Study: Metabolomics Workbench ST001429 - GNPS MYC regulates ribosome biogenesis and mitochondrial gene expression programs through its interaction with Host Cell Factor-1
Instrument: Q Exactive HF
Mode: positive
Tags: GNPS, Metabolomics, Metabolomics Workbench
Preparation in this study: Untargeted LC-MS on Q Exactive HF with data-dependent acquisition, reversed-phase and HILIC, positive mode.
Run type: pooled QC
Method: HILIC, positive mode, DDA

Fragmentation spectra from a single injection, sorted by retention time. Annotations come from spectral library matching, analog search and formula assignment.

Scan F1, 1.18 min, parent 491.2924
S [> 30 %]: m/z 57.0702 [C4H9+],267.0417 [C12H12O5P+],379.1668 [C20H28O5P+ (loss of C8H16)],435.2295 [C24H36O5P+ (loss of C4H8)],491.2923 [C28H44O5P+ precursor]
M [10–30 %]: m/z 149.0963 [C10H13O+],323.1045 [C16H20O5P+ (loss of C12H24)]
W [≤ 10 %]: m/z 109.0649,121.0653 [C8H9O+],205.1592,208.0997,253.2543,271.1083
Annotation: Ion C28H44O5P+, likely [M+H]+ of C28H43O5P; structure open. Estimated probability 0.97.

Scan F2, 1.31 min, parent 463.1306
S [> 30 %]: m/z 223.0637,225.0430,299.0617 [C16H13NO3S+•],355.0698 [C19H10F3N2O2+ (loss of C4H12OS)]
M [10–30 %]: m/z 73.0469,149.0449,167.0555,281.0511,285.0097,297.0825 [C20H10FN2+ (loss of C3H12F2O3S)]
W [≤ 10 %]: m/z 91.0574 [C4H11S+],227.0221,283.0305,371.1017
Annotation: C23H25F3N2O5S, [M+H-2H2O]+, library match (level 2). SMILES CC1CN(c2ccc(OC(F)(F)F)cc2)CC(C)N1S(=O)(=O)c1cccc2c1CC(C(=O)O)C2 Regioisomers cannot be ruled out by MS2.

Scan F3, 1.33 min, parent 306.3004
S [> 30 %]: m/z 57.0703 [C4H9+],71.0857 [C5H11+],85.1013 [C6H13+],89.0598,107.0704 [C4H11O3+ (loss of C13H29N)],113.0597,283.0308,289.2745 [C17H37O3+ (loss of NH3)]
M [10–30 %]: m/z 97.0650 [C6H9O+],109.1014 [C8H13+ (loss of C9H27NO3)],171.1374,229.1434,266.9997
W [≤ 10 %]: m/z 59.0495 [C3H7O+]
Annotation: Ion C17H40NO3+, likely [M+NH4]+ of C17H36O3; structure open. Estimated probability 0.91.
Possible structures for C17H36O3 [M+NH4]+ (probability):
- 2-(2-tridecoxyethoxy)ethanol, CCCCCCCCCCCCCOCCOCCO 0.15
- other 0.85

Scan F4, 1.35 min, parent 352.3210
S [> 30 %]: m/z 81.0699 [C6H9+],95.0856 [C7H11+],335.2945 [C22H39O2+ (loss of NH3)],352.3201 [C22H42NO2+ precursor]
M [10–30 %]: m/z 57.0702 [C4H9+],67.0544 [C5H7+],69.0700 [C5H9+],83.0857 [C6H11+],109.1013 [C8H13+],123.1168 [C9H15+],317.2842 [C22H37O+ (loss of H2O + NH3)]
W [≤ 10 %]: m/z 121.1013 [C9H13+],137.1326 [C10H17+],142.1592
Annotation: Ion C22H42NO2+, likely [M+NH4]+ of C22H38O2; structure open. Likely class: Fatty Acyls. Estimated probability 0.90.

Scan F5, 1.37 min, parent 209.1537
S [> 30 %]: m/z 67.0544 [C5H7+ (loss of C8H14O2)],81.0700 [C6H9+ (loss of C7H12O2)],95.0856 [C7H11+ (loss of C6H10O2)],107.0856 [C8H11+ (loss of C5H10O2)],173.1327 [C13H17+ (loss of 2 H2O)],209.1536 [C13H21O2+ precursor]
M [10–30 %]: m/z 59.0369,93.0700 [C7H9+ (loss of C6H12O2)],97.0649 [C6H9O+ (loss of C7H12O)],109.1012 [C8H13+ (loss of C5H8O2)],131.0857 [C10H11+ (loss of C3H10O2)],149.1326 [C11H17+ (loss of C2H4O2)],163.1482 [C12H19+ (loss of CH2O2)],191.1433 [C13H19O+ (loss of H2O)]
Annotation: The ion is C13H21O2+. Estimated probability 1.00.

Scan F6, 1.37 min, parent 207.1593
S [> 30 %]: m/z 59.0495 [C3H7O+ (loss of C7H16O3)],73.0648 [C4H9O+ (loss of C6H14O3)]
W [≤ 10 %]: m/z 57.0339 [C3H5O+ (loss of C7H18O3)],57.0702,81.0698,89.0598 [C4H9O2+ (loss of C6H14O2)],117.0913,131.1068 [C7H15O2+ (loss of C3H8O2)],173.1328
Annotation: Ion C10H23O4+, likely [M+H]+ of C10H22O4; structure open. Likely class: Organooxygen compounds. Estimated probability 0.97.
Possible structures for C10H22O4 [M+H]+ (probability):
- COCC(C)OCC(C)OCC(C)O 0.23
- 3-[3-(3-methoxypropoxy)propoxy]propan-1-ol, COCCCOCCCOCCCO 0.05
- 1-[1-(2-methoxypropoxy)propan-2-yloxy]propan-2-ol, COC(C)COCC(C)OCC(C)O 0.03
- other 0.69

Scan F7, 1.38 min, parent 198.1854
S [> 30 %]: m/z 163.1482 [C12H19+ (loss of H2O + NH3)],198.1853 [C12H24NO+ precursor]
M [10–30 %]: m/z 55.0546 [C4H7+ (loss of C8H17NO)],69.0701 [C5H9+ (loss of C7H15NO)],81.0700 [C6H9+ (loss of C6H15NO)],83.0856 [C6H11+ (loss of C6H13NO)],97.1012 [C7H13+ (loss of C5H11NO)],107.0855 [C8H11+ (loss of C4H13NO)],121.1012 [C9H13+ (loss of C3H11NO)],135.1170 [C10H15+ (loss of C2H9NO)],181.1588 [C12H21O+ (loss of NH3)]
W [≤ 10 %]: m/z 57.0703 [C4H9+ (loss of C8H15NO)],86.0600 [C4H8NO+ (loss of C8H16)],97.0649 [C6H9O+ (loss of C6H15N)]
Annotation: The ion is C12H24NO+. Estimated probability 1.00.

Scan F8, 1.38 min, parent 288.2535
S [> 30 %]: m/z 88.0757 [C4H10NO+],106.0863 [C4H12NO2+ (loss of C12H22O)],288.2543 [C16H34NO3+ precursor]
M [10–30 %]: m/z 227.2007 [C14H27O2+ (loss of C2H7NO)]
W [≤ 10 %]: m/z 57.0702 [C4H9+],70.0652 [C4H8N+],71.0857 [C5H11+],95.0854 [C7H11+ (loss of C9H23NO3)],97.0649,109.1016 [C8H13+ (loss of C8H21NO3)],113.0598,135.1169,253.1445,270.2444
Annotation: [M+H]+ of Lauryl diethanolamide (C16H33NO3); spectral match. CCCCCCCCCCCC(=O)N(CCO)CCO Chain, branch and double-bond positions are not determined.

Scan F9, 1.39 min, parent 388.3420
S [> 30 %]: m/z 105.0700 [C8H9+],106.0733
M [10–30 %]: m/z 101.0597 [C5H9O2+],111.0442 [C6H7O2+],129.0547 [C6H9O3+],147.0652 [C6H11O4+],167.0557,223.0637,225.0429,299.0619
W [≤ 10 %]: m/z 57.0703 [C4H9+],71.0856 [C5H11+],126.0216,149.0450
Annotation: The ion is C22H46NO4+. Another ion of the same compound would help confirm this. Estimated probability 0.91.

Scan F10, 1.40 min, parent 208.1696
S [> 30 %]: m/z 81.0700 [C6H9+ (loss of C7H13NO)],95.0856 [C7H11+ (loss of C6H11NO)],107.0855 [C8H11+ (loss of C5H11NO)],173.1326 [C13H17+ (loss of H2O + NH3)],191.1432 [C13H19O+ (loss of NH3)],208.1696 [C13H22NO+ precursor]
M [10–30 %]: m/z 59.0495 [C3H7O+ (loss of C10H15N)],67.0544 [C5H7+ (loss of C8H15NO)],73.0649 [C4H9O+ (loss of C9H13N)],93.0700 [C7H9+ (loss of C6H13NO)],131.0856 [C10H11+ (loss of C3H11NO)],147.1169 [C11H15+ (loss of C2H7NO)],149.1327 [C11H17+ (loss of C2H5NO)],163.1482 [C12H19+ (loss of CH3NO)]
Annotation: The ion is C13H22NO+. Estimated probability 0.99.

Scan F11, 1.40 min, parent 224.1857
S [> 30 %]: m/z 59.0495 [C3H7O+ (loss of C7H19NO3)],73.0649 [C4H9O+ from *OCCCC],207.1592 [C10H23O4+ (loss of NH3)]
M [10–30 %]: m/z 89.0597 [C4H9O2+ from *CCOCCO],117.0909 [C6H13O2+ from *OCCOCCCC],131.1067 [C7H15O2+ from *COCCOCCCC],133.0861,151.0966 [C6H15O4+ from *OCCOCCOCCO]
W [≤ 10 %]: m/z 57.0703 [C4H9+ from *CCCC],87.0442 [C4H7O2+ (loss of C6H19NO2)],121.0863 [C5H13O3+ from *COCCOCCO],131.0706,192.0812,207.1227
Annotation: Triethylene glycol monobutyl ether, CCCCOCCOCCOCCO; C10H22O4, [M+NH4]+. No standard was run. Estimated probability 0.90.
Possible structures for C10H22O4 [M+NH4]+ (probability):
- Triethylene glycol monobutyl ether, CCCCOCCOCCOCCO 0.90
- other 0.10

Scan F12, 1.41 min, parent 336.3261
S [> 30 %]: m/z 69.0700 [C5H9+],81.0700 [C6H9+],83.0856 [C6H11+],95.0856 [C7H11+],109.1012 [C8H13+],123.1169 [C9H15+],301.2892 [C22H37+ (loss of H2O + NH3)],319.2997 [C22H39O+ (loss of NH3)],336.3264 [C22H42NO+ precursor]
M [10–30 %]: m/z 55.0546 [C4H7+],67.0544 [C5H7+],97.0650 [C6H9O+],97.1013 [C7H13+],121.1012 [C9H13+]
Annotation: The ion is C22H42NO+. Estimated probability 0.99.

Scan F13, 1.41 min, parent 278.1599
S [> 30 %]: m/z 97.0649 [C6H9O+ (loss of C6H15NO5)],115.0755 [C6H11O2+ (loss of C6H13NO4)],125.0598 [C7H9O2+ (loss of C5H15NO4)],149.0238 [C8H5O3+ (loss of C4H19NO3)],201.1123 [C10H17O4+ (loss of C2H7NO2)]
M [10–30 %]: m/z 57.0340 [C3H5O+],69.0701 [C5H9+],101.0596 [C5H9O2+ (loss of C7H15NO4)],123.0808 [C8H11O+ (loss of C4H13NO5)],127.0755 [C7H11O2+ (loss of C5H13NO4)],141.0908 [C8H13O2+ (loss of C4H11NO4)],143.0705 [C7H11O3+ (loss of C5H13NO3)]
W [≤ 10 %]: m/z 158.0531,169.0865 [C9H13O3+ (loss of C3H11NO3)]
Annotation: Ion C12H24NO6+, likely [M+NH4]+ of C12H20O6; structure open. Estimated probability 0.97.

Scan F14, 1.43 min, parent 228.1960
S [> 30 %]: m/z 81.0700 [C6H9+ (loss of C7H17NO2)],83.0856 [C6H11+ (loss of C7H15NO2)],95.0856 [C7H11+ (loss of C6H15NO2)],109.1012 [C8H13+ (loss of C5H13NO2)],175.1483 [C13H19+ (loss of 2 H2O + NH3)],193.1590 [C13H21O+ (loss of H2O + NH3)],228.1961 [C13H26NO2+ precursor]
M [10–30 %]: m/z 55.0546 [C4H7+ (loss of C9H19NO2)],67.0544 [C5H7+ (loss of C8H19NO2)],69.0700 [C5H9+ (loss of C8H17NO2)],97.1013 [C7H13+ (loss of C6H13NO2)],119.0857 [C9H11+ (loss of C4H15NO2)],133.1013 [C10H13+ (loss of C3H13NO2)],211.1694 [C13H23O2+ (loss of NH3)]
Annotation: The ion is C13H26NO2+. Estimated probability 1.00.

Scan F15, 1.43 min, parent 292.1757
S [> 30 %]: m/z 95.0856 [C7H11+ (loss of C6H15NO6)],215.1281 [C11H19O4+ (loss of C2H7NO2)]
M [10–30 %]: m/z 155.1068 [C9H15O2+ (loss of C4H11NO4)]
W [≤ 10 %]: m/z 59.0493,67.0545 [C5H7+],93.0699,97.0647 [C6H9O+ (loss of C7H17NO5)],101.0596,109.0648,113.0962 [C7H13O+ (loss of C6H13NO5)],115.0754,131.0704 [C6H11O3+ (loss of C7H15NO3)],169.0859,268.9772
Annotation: The ion is C13H26NO6+. Estimated probability 1.00.

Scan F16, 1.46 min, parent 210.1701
S [> 30 %]: m/z 59.0495 [C3H7O+ (loss of C6H17NO3)]
M [10–30 %]: m/z 87.0441 [C4H7O2+ (loss of C5H17NO2)],107.0704 [C4H11O3+ (loss of C5H13NO)],117.0910 [C6H13O2+ (loss of C3H11NO2)],193.1429 [C9H21O4+ (loss of NH3)]
W [≤ 10 %]: m/z 57.0339 [C3H5O+ (loss of C6H19NO3)],67.0546 [C5H7+ (loss of C4H17NO4)],81.0700 [C6H9+ (loss of C3H15NO4)],89.0596 [C4H9O2+ (loss of C5H15NO2)],95.0860 [C7H11+ (loss of C2H13NO4)],96.0893,131.0707,174.1364,192.1018
Annotation: Ion C9H24NO4+, likely [M+NH4]+ of C9H20O4; structure open. Estimated probability 0.91.
Possible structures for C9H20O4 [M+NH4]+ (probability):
- 1-[2-(2-hydroxypropoxy)propoxy]propan-2-ol, CC(O)COCC(C)OCC(C)O 0.14
- 3-[3-(3-hydroxypropoxy)propoxy]propan-1-ol, OCCCOCCCOCCCO 0.12
- 2-[2-(2-hydroxypropoxy)propoxy]propan-1-ol, CC(O)COC(C)COC(C)CO 0.07
- other 0.67

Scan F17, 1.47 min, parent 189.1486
S [> 30 %]: m/z 71.0493 [C4H7O+ (loss of C6H14O2)],171.1381 [C10H19O2+ (loss of H2O)]
M [10–30 %]: m/z 67.0544 [C5H7+ (loss of C5H14O3)],85.0649 [C5H9O+ (loss of C5H12O2)],93.0699 [C7H9+ (loss of C3H12O3)],107.0856 [C8H11+ (loss of C2H10O3)],109.1012 [C8H13+ (loss of C2H8O3)],135.1169 [C10H15+ (loss of 3 H2O)],153.1275 [C10H17O+ (loss of 2 H2O)]
W [≤ 10 %]: m/z 69.0701 [C5H9+ (loss of C5H12O3)],79.0541 [C6H7+ (loss of C4H14O3)],81.0700 [C6H9+ (loss of C4H12O3)],95.0857,97.0649 [C6H9O+ (loss of C4H12O2)]
Annotation: Ion C10H21O3+, likely [M+H]+ of C10H20O3; structure open. Estimated probability 0.96.
Possible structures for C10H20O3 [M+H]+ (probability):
- 10-Hydroxydecanoic acid, O=C(O)CCCCCCCCCO 0.06
- 2,6-Dimethyl-7-octene-2,3,6-triol, C=CC(C)(O)CCC(O)C(C)(C)O 0.04
- other 0.90

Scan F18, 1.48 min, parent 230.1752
S [> 30 %]: m/z 212.1646 [C12H22NO2+ (loss of H2O)]
M [10–30 %]: m/z 149.1325 [C11H17+ (loss of CH7NO3)],166.1592 [C11H20N+ (loss of CH2O2 + H2O)]
W [≤ 10 %]: m/z 67.0542,69.0702 [C5H9+ (loss of C7H15NO3)],81.0699 [C6H9+ (loss of C6H15NO3)],83.0854 [C6H11+ (loss of C6H13NO3)],93.0701,107.0858,111.0804,121.1011,167.1432 [C11H19O+ (loss of CH5NO2)],184.1697,194.1543 [C12H20NO+ (loss of 2 H2O)]
Annotation: Ion C12H24NO3+, likely [M+H]+ of C12H23NO3; structure open. Estimated probability 0.98.
Possible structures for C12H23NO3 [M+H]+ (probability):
- 12-amino-12-oxododecanoic acid, NC(=O)CCCCCCCCCCC(=O)O (in silico) 0.21
- other 0.79

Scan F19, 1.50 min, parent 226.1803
S [> 30 %]: m/z 180.1747 [C12H22N+ (loss of CH2O2)],226.1801 [C13H24NO2+ precursor]
M [10–30 %]: m/z 81.0699 [C6H9+ (loss of C7H15NO2)],83.0855 [C6H11+ (loss of C7H13NO2)],95.0856 [C7H11+ (loss of C6H13NO2)],107.0855 [C8H11+ (loss of C5H13NO2)],163.1481 [C12H19+ (loss of CH5NO2)],173.1326 [C13H17+ (loss of 2 H2O + NH3)],208.1696 [C13H22NO+ (loss of H2O)],209.1354
W [≤ 10 %]: m/z 67.0544,93.0700 [C7H9+ (loss of C6H15NO2)],97.1012 [C7H13+ (loss of C6H11NO2)],121.1012 [C9H13+ (loss of C4H11NO2)]
Annotation: Level 3: related to the [M+H-H2O]+ ion of Brassylic acid, O=C(O)CCCCCCCCCCCC(=O)O, with +HN -O (-0.9840 Da). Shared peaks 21, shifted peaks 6. Ion formula C13H24NO2+. The link is tentative.

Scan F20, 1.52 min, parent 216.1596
S [> 30 %]: m/z 198.1490 [C11H20NO2+ (loss of H2O)]
M [10–30 %]: m/z 135.1170 [C10H15+ (loss of CH7NO3)],152.1434 [C10H18N+ (loss of CH2O2 + H2O)]
W [≤ 10 %]: m/z 69.0701 [C5H9+ (loss of C6H13NO3)],81.0699,93.0698,95.0855,97.0647 [C6H9O+ (loss of C5H13NO2)],107.0856 [C8H11+ (loss of C3H11NO3)],121.1011,153.1274 [C10H17O+ (loss of CH5NO2)],163.1118,170.1542 [C10H20NO+ (loss of CH2O2)],180.1383 [C11H18NO+ (loss of 2 H2O)]
Annotation: Ion C11H22NO3+, likely [M+H]+ of C11H21NO3; structure open. Estimated probability 0.99.
Possible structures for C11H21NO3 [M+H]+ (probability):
- 11-amino-11-oxoundecanoic acid, NC(=O)CCCCCCCCCC(=O)O (in silico) 0.19
- 11-amino-2-oxoundecanoic acid, NCCCCCCCCCC(=O)C(=O)O 0.03
- other 0.78
